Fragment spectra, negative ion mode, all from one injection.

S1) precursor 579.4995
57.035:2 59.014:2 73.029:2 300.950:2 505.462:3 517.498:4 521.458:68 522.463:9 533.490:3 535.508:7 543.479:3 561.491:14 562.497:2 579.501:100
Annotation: Best ion formula, uncertain: C36H67O5-. RT = 452 s Energy setting: 28.
Peak formulas, by exact mass: m/z 505.462 C33H61O3- (C3H6O2 lost) | m/z 517.498 C35H65O2- (CH2O3 lost) | m/z 521.458 C33H61O4- (C3H6O lost) | m/z 561.491 C36H65O4- (H2O lost) | m/z 579.501 C36H67O5- precursor

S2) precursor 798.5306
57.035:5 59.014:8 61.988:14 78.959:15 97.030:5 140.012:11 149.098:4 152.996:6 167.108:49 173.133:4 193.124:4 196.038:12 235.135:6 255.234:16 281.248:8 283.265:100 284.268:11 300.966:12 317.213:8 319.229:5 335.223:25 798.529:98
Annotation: Ion formula C43H77NO10P-; adduct and structure open. RT = 457 s Energy setting: 28.
Peak formulas, by exact mass: m/z 57.035 C3H5O- | m/z 59.014 C2H3O2- | m/z 78.959 O3P- | m/z 97.030 C5H5O2- | m/z 140.012 C2H7NO4P- | m/z 152.996 C3H6O5P- | m/z 167.108 C10H15O2- | m/z 193.124 C12H17O2- | m/z 196.038 C5H11NO5P- | m/z 235.135 C14H19O3- | m/z 255.234 C16H31O2- | m/z 283.265 C18H35O2- | m/z 317.213 C20H29O3- | m/z 319.229 C20H31O3- | m/z 335.223 C20H31O4- | m/z 798.529 C43H77NO10P- precursor

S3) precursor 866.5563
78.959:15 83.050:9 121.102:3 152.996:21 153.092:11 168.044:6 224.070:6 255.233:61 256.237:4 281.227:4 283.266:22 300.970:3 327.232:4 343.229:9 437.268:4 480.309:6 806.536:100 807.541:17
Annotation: Lipid PC 38:6;O (C46H80NO9P, [M+HCOO]-); chains and positions are not fixed. RT = 464 s Energy setting: 28.
Peak formulas, by exact mass: m/z 78.959 O3P- | m/z 83.050 C5H7O- | m/z 152.996 C3H6O5P- | m/z 153.092 C9H13O2- | m/z 168.044 C4H11NO4P- | m/z 224.070 C7H15NO5P- | m/z 255.233 C16H31O2- | m/z 283.266 C18H35O2- | m/z 343.229 C22H31O3- | m/z 437.268 C21H42O7P- | m/z 480.309 C23H47NO7P- | m/z 806.536 C45H77NO9P- (C2H4O2 lost)

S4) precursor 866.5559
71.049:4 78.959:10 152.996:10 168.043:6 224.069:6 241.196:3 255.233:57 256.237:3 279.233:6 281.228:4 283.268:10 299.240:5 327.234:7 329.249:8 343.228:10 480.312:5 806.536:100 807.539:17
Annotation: Lipid PC 38:6;O (C46H80NO9P, [M+HCOO]-); chains and positions are not fixed. RT = 456 s Energy setting: 28.
Peak formulas, by exact mass: m/z 71.049 C4H7O- | m/z 78.959 O3P- | m/z 152.996 C3H6O5P- | m/z 168.043 C4H11NO4P- | m/z 224.069 C7H15NO5P- | m/z 255.233 C16H31O2- | m/z 279.233 C18H31O2- | m/z 299.240 C21H31O- | m/z 327.234 C22H31O2- | m/z 329.249 C22H33O2- | m/z 343.228 C22H31O3- | m/z 806.536 C45H77NO9P- (C2H4O2 lost)

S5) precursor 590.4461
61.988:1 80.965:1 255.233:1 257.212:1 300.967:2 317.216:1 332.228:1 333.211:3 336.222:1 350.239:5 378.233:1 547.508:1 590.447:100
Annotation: Ion formula C32H64NO6S-; adduct and structure open. Likely class: Fatty Acyls. RT = 464 s Energy setting: 28.
Peak formulas, by exact mass: m/z 80.965 HO3S- | m/z 255.233 C16H31O2- | m/z 257.212 C15H29O3- | m/z 317.216 C17H33O3S- | m/z 332.228 C17H34NO3S- | m/z 333.211 C17H33O4S- | m/z 336.222 C16H34NO4S- | m/z 350.239 C17H36NO4S- | m/z 378.233 C18H36NO5S- | m/z 590.447 C32H64NO6S- precursor

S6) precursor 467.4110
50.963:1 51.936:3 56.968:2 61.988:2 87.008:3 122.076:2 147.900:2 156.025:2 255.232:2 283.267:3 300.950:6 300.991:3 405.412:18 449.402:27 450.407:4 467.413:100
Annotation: Ion C29H55O4-, likely [M-H]- of C29H56O4; structure open. Likely class: Fatty Acyls. RT = 441 s Energy setting: 28.
Structure candidates for C29H56O4 [M-H]-, most likely first: nonacosanedioic acid, O=C(O)CCCCCCCCCCCCCCCCCCCCCCCCCCCC(=O)O: 16% | 2,2-bis(8-methylnonyl)nonanedioic acid, CC(C)CCCCCCCC(CCCCCCCC(C)C)(CCCCCCC(=O)O)C(=O)O: 4% | something else: 80%
Peak formulas, by exact mass: m/z 87.008 C3H3O3- | m/z 255.232 C16H31O2- | m/z 405.412 C28H53O- (CH2O3 lost) | m/z 449.402 C29H53O3- (H2O lost) | m/z 467.413 C29H55O4- precursor

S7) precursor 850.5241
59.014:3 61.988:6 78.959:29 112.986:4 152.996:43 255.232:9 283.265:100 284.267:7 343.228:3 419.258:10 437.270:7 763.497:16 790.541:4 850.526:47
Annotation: Ion formula C46H77NO11P-; adduct and structure open. RT = 453 s Energy setting: 28.
Peak formulas, by exact mass: m/z 78.959 O3P- | m/z 152.996 C3H6O5P- | m/z 283.265 C18H35O2- | m/z 850.526 C46H77NO11P- precursor

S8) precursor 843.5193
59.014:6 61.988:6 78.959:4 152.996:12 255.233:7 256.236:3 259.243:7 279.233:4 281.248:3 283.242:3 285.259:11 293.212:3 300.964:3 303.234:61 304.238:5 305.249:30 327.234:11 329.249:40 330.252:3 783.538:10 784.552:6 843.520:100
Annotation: PG 20:4_22:5, C48H77O10P, [M-H]-; phosphatidylglycerol (or its isomer BMP) by its class-specific fragments. RT = 466 s Energy setting: 28.
Peak formulas, by exact mass: m/z 59.014 C2H3O2- | m/z 78.959 O3P- | m/z 152.996 C3H6O5P- | m/z 255.233 C16H31O2- | m/z 259.243 C19H31- | m/z 279.233 C18H31O2- | m/z 281.248 C18H33O2- | m/z 285.259 C21H33- | m/z 293.212 C18H29O3- | m/z 303.234 C20H31O2- | m/z 305.249 C20H33O2- | m/z 327.234 C22H31O2- | m/z 329.249 C22H33O2- | m/z 843.520 C48H76O10P- precursor

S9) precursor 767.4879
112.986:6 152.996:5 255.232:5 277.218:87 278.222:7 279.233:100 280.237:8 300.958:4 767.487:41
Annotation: Fragments are those of a phosphatidylglycerol (or its isomer BMP). Mass fits PG 18:2_18:3, C42H73O10P, as [M-H]-. RT = 451 s Energy setting: 28.
Peak formulas, by exact mass: m/z 152.996 C3H6O5P- | m/z 255.232 C16H31O2- | m/z 277.218 C18H29O2- | m/z 279.233 C18H31O2- | m/z 767.487 C42H72O10P- precursor

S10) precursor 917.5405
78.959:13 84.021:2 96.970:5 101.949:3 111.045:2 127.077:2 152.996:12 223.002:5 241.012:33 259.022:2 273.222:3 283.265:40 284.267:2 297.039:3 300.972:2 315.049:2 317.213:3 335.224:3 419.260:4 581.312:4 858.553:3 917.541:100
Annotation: Ion C47H82O15P-, likely [M-H]- of C47H83O15P; structure open. RT = 447 s Energy setting: 28.
Peak formulas, by exact mass: m/z 78.959 O3P- | m/z 96.970 H2O4P- | m/z 111.045 C6H7O2- | m/z 127.077 C7H11O2- | m/z 152.996 C3H6O5P- | m/z 223.002 C6H8O7P- | m/z 241.012 C6H10O8P- | m/z 259.022 C6H12O9P- | m/z 273.222 C19H29O- | m/z 283.265 C18H35O2- | m/z 297.039 C9H14O9P- | m/z 315.049 C9H16O10P- | m/z 317.213 C20H29O3- | m/z 335.224 C20H31O4- | m/z 419.260 C28H35O3- | m/z 581.312 C27H50O11P- | m/z 917.541 C47H82O15P- precursor

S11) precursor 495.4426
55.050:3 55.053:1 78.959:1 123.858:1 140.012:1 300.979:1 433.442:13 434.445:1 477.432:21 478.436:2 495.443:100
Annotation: Ion C31H59O4-, likely [M-H]- of C31H60O4; structure open. RT = 453 s Energy setting: 28.
Peak formulas, by exact mass: m/z 433.442 C30H57O- (CH2O3 lost) | m/z 477.432 C31H57O3- (H2O lost) | m/z 495.443 C31H59O4- precursor

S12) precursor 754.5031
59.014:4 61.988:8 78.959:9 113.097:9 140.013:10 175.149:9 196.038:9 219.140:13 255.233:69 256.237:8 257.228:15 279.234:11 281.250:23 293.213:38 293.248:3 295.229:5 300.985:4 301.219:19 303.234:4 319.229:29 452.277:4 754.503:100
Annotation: Ion formula C41H73NO9P-; adduct and structure open. Likely class: Glycerophospholipids. RT = 452 s Energy setting: 28.
Peak formulas, by exact mass: m/z 59.014 C2H3O2- | m/z 78.959 O3P- | m/z 113.097 C7H13O- | m/z 140.013 C2H7NO4P- | m/z 175.149 C13H19- | m/z 196.038 C5H11NO5P- | m/z 219.140 C14H19O2- | m/z 255.233 C16H31O2- | m/z 257.228 C19H29- | m/z 279.234 C18H31O2- | m/z 281.250 C18H33O2- | m/z 293.213 C18H29O3- | m/z 293.248 C19H33O2- | m/z 295.229 C18H31O3- | m/z 301.219 C20H29O2- | m/z 303.234 C20H31O2- | m/z 319.229 C20H31O3- | m/z 754.503 C41H73NO9P- precursor

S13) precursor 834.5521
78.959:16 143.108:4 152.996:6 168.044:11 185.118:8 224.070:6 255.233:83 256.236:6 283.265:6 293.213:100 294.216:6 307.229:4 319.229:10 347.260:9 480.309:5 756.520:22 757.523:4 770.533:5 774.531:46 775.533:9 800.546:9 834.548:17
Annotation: Lipid PC 34:2;O2 (C42H80NO10P, [M+HCOO]-); chains and positions are not fixed. RT = 450 s Energy setting: 28.
Peak formulas, by exact mass: m/z 78.959 O3P- | m/z 143.108 C8H15O2- | m/z 152.996 C3H6O5P- | m/z 168.044 C4H11NO4P- | m/z 185.118 C10H17O3- | m/z 224.070 C7H15NO5P- | m/z 255.233 C16H31O2- | m/z 283.265 C18H35O2- | m/z 293.213 C18H29O3- | m/z 319.229 C20H31O3- | m/z 347.260 C22H35O3- | m/z 480.309 C23H47NO7P- | m/z 756.520 C41H75NO9P- (C2H6O3 lost) | m/z 774.531 C41H77NO10P- (C2H4O2 lost) | m/z 834.548 C43H81NO12P- precursor

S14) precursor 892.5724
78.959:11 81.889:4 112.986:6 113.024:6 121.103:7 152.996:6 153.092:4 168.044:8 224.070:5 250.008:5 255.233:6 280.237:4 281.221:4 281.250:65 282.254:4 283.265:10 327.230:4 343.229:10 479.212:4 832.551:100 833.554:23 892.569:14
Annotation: Lipid PC 40:7;O (C48H82NO9P, [M+HCOO]-); chains and positions are not fixed. RT = 454 s Energy setting: 28.
Peak formulas, by exact mass: m/z 78.959 O3P- | m/z 113.024 C5H5O3- | m/z 121.103 C9H13- | m/z 152.996 C3H6O5P- | m/z 153.092 C9H13O2- | m/z 168.044 C4H11NO4P- | m/z 224.070 C7H15NO5P- | m/z 255.233 C16H31O2- | m/z 283.265 C18H35O2- | m/z 343.229 C22H31O3- | m/z 832.551 C47H79NO9P- (C2H4O2 lost) | m/z 892.569 C49H83NO11P- precursor

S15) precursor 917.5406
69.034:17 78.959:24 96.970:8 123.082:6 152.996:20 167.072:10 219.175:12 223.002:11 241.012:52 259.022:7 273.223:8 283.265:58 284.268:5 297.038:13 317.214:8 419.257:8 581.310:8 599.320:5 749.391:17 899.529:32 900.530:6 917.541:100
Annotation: Ion formula C47H82O15P-; adduct and structure open. Likely class: Glycerophospholipids. RT = 465 s Energy setting: 28.
Peak formulas, by exact mass: m/z 69.034 C4H5O- | m/z 78.959 O3P- | m/z 96.970 H2O4P- | m/z 123.082 C8H11O- | m/z 152.996 C3H6O5P- | m/z 167.072 C9H11O3- | m/z 219.175 C15H23O- | m/z 223.002 C6H8O7P- | m/z 241.012 C6H10O8P- | m/z 259.022 C6H12O9P- | m/z 273.223 C19H29O- | m/z 283.265 C18H35O2- | m/z 297.038 C9H14O9P- | m/z 317.214 C20H29O3- | m/z 419.257 C21H40O6P- | m/z 581.310 C27H50O11P- | m/z 599.320 C27H52O12P- | m/z 749.391 C36H62O14P- | m/z 899.529 C47H80O14P- (H2O lost) | m/z 917.541 C47H82O15P- precursor

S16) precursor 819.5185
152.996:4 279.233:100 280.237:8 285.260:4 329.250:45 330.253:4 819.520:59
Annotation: Fragments are those of a phosphatidylglycerol (or its isomer BMP). Mass fits PG 18:2_22:5, C46H77O10P, as [M-H]-. Double-bond positions are not determined. RT = 462 s Energy setting: 28.
Peak formulas, by exact mass: m/z 152.996 C3H6O5P- | m/z 279.233 C18H31O2- | m/z 285.260 C21H33- | m/z 329.250 C22H33O2- | m/z 819.520 C46H76O10P- precursor

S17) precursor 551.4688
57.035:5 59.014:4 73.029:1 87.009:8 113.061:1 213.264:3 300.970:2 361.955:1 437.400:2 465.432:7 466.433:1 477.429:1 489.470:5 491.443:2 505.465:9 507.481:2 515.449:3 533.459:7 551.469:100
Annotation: Ion formula C34H63O5-; adduct and structure open. RT = 444 s Energy setting: 28.
Peak formulas, by exact mass: m/z 57.035 C3H5O- | m/z 59.014 C2H3O2- | m/z 73.029 C3H5O2- | m/z 87.009 C3H3O3- | m/z 113.061 C6H9O2- | m/z 437.400 C28H53O3- | m/z 465.432 C30H57O3- (C4H6O2 lost) | m/z 489.470 C33H61O2- (CH2O3 lost) | m/z 505.465 C33H61O3- (CH2O2 lost) | m/z 507.481 C33H63O3- (CO2 lost) | m/z 515.449 C34H59O3- (2 H2O lost) | m/z 533.459 C34H61O4- (H2O lost) | m/z 551.469 C34H63O5- precursor

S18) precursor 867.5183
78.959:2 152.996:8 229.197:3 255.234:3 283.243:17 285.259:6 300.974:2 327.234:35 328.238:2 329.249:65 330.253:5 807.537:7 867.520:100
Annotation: phosphatidylglycerol (or its isomer BMP); PG 22:5_22:6; C50H77O10P; [M-H]-. RT = 451 s Energy setting: 28.
Peak formulas, by exact mass: m/z 152.996 C3H6O5P- | m/z 229.197 C17H25- | m/z 255.234 C16H31O2- | m/z 283.243 C21H31- | m/z 285.259 C21H33- | m/z 327.234 C22H31O2- | m/z 329.249 C22H33O2- | m/z 867.520 C50H76O10P- precursor

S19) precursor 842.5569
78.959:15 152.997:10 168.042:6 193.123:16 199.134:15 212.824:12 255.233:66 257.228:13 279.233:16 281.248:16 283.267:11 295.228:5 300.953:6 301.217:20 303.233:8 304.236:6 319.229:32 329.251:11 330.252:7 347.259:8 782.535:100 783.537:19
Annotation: Ion formula C45H81NO11P-; adduct and structure open. Likely class: Glycerophospholipids. RT = 443 s Energy setting: 28.
Peak formulas, by exact mass: m/z 78.959 O3P- | m/z 168.042 C4H11NO4P- | m/z 193.123 C12H17O2- | m/z 199.134 C11H19O3- | m/z 255.233 C16H31O2- | m/z 257.228 C19H29- | m/z 279.233 C18H31O2- | m/z 281.248 C18H33O2- | m/z 295.228 C18H31O3- | m/z 301.217 C20H29O2- | m/z 303.233 C20H31O2- | m/z 319.229 C20H31O3- | m/z 347.259 C22H35O3- | m/z 782.535 C43H77NO9P- (C2H4O2 lost)

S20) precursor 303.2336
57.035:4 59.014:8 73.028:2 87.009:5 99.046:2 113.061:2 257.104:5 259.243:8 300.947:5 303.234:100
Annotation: Ion formula C20H31O2-; adduct and structure open. May be an in-source fragment. RT = 449 s Energy setting: 28.
Peak formulas, by exact mass: m/z 57.035 C3H5O- | m/z 59.014 C2H3O2- | m/z 99.046 C5H7O2- | m/z 113.061 C6H9O2- | m/z 259.243 C19H31- (CO2 lost) | m/z 303.234 C20H31O2- precursor

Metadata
Organism or sample type: Mus musculus
Instrument: Thermo Q Exactive HF hybrid Orbitrap
Material: liver
Medium: standard chow diet
Study: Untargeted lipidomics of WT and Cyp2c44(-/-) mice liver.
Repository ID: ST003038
